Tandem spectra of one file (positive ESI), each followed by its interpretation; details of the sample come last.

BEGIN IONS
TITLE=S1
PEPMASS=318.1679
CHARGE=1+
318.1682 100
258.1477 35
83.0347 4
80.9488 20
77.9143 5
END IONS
Ion formula C16H25NNaO4+; adduct and structure open. Retention 4.1 min.
Annotated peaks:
m/z 318.1682 precursor
m/z 258.1477 C14H21NNaO2+ (loss of C2H4O2)

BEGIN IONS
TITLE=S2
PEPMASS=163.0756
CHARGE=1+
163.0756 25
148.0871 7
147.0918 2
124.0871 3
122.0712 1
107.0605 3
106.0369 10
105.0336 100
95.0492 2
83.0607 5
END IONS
Ion formula C10H11O2+; adduct and structure open. Retention 5.3 min.
Annotated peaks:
m/z 163.0756 precursor
m/z 105.0336 C7H5O+ (loss of C3H6O)
Structure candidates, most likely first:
41% Benzoylacetone, CC(=O)CC(=O)c1ccccc1 as [M+H]+
6% Allyl benzoate, C=CCOC(=O)c1ccccc1 as [M+H]+
3% 3-hydroxypropyl benzoate, O=C(OCCCO)c1ccccc1 as [M+H-H2O]+
50% something else

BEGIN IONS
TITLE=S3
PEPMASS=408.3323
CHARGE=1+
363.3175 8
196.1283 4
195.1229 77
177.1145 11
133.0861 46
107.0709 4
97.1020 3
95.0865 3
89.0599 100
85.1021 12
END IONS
C21H46NO6+; most likely C21H42O6 as [M+NH4]+. No structure assigned. Retention 5.7 min.
Annotated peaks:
m/z 195.1229 C8H19O5+
m/z 107.0709 C4H11O3+
m/z 85.1021 C6H13+

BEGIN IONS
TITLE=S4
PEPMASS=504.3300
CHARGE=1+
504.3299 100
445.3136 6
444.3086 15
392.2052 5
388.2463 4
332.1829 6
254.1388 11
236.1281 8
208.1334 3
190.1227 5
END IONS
Ion formula C24H51KNO7+; adduct and structure open. Another ion of the same compound would help confirm this. Retention 5.7 min.
Annotated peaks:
m/z 504.3299 precursor
m/z 444.3086 C22H47KNO5+ (loss of C2H4O2)
m/z 392.2052 C16H35KNO7+
m/z 388.2463 C18H39KNO5+
m/z 332.1829 C14H31KNO5+
m/z 208.1334 C12H18NO2+
m/z 190.1227 C12H16NO+

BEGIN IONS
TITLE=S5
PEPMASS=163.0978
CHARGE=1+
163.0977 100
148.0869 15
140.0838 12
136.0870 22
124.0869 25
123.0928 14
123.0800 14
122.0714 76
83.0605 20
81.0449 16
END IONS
Ion formula C8H11N4+; adduct and structure open. Retention 6.3 min.
Annotated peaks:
m/z 163.0977 precursor
m/z 136.0870 C7H10N3+ (loss of HCN)
m/z 124.0869 C6H10N3+ (loss of C2HN)
m/z 123.0800 C6H9N3+•
m/z 122.0714 C6H8N3+ (loss of C2H3N)
m/z 83.0605 C4H7N2+ (loss of C4H4N2)
m/z 81.0449 C4H5N2+ (loss of C4H6N2)

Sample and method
Organism or sample type: Zea mays
Instrument: Q-Exactive
Preparation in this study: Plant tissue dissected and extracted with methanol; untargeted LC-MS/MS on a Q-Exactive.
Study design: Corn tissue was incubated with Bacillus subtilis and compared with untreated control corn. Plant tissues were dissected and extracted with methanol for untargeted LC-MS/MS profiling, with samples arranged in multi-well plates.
Extract: methanol
Treatment: untreated control
Material: corn plant tissue
Dataset: Corn-Bacillus Interaction V
MassIVE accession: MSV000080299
